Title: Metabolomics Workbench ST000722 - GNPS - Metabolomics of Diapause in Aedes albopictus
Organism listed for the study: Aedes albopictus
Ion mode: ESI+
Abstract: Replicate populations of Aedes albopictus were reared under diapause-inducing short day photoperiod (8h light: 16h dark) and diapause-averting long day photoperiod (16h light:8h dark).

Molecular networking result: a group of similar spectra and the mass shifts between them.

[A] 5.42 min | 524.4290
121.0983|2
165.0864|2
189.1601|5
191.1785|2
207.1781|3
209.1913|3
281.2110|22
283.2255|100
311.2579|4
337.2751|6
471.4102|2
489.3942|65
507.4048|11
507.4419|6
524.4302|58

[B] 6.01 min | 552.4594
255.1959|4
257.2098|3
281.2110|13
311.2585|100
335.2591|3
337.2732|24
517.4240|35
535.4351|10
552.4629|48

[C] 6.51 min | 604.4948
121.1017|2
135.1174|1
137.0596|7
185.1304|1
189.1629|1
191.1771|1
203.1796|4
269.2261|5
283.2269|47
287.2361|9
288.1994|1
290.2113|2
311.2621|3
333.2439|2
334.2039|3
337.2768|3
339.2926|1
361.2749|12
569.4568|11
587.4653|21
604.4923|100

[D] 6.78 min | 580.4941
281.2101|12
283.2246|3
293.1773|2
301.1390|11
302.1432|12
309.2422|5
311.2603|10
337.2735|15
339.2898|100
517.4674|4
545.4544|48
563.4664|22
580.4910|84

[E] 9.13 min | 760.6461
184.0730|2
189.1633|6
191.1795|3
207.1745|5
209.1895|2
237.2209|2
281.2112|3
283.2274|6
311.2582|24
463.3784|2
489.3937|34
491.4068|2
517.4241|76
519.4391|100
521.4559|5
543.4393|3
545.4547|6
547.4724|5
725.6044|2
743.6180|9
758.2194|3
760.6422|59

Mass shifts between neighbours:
D vs B: delta m/z 28.0347, +C2H4
B vs A: delta m/z 28.0304, +C2H4
E vs B: delta m/z 208.1867, +C14H24O
C vs A: delta m/z 80.0657, +C6H8

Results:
B: diacylglycerol; DG 14:2_16:1; C33H58O5; [M+NH4]+.
D: Level 3: DG 32:3 | C35H62O5 | [M+NH4]+.
A: Fragment formulas: 507.4048 C31H55O5+, 489.3942 C31H53O4+, 337.2751 C21H37O3+, 283.2255 C17H31O3+, 281.2110 C17H29O3+. Fragments are those of a diacylglycerol. Mass fits DG 14:1_14:2, C31H54O5, as [M+NH4]+.
E: Lipid: TG 44:4 (C47H82O6, [M+NH4]+).
C: [M+NH4]+ of DG 14:1_20:4, C37H62O5 (rule-based lipid annotation).
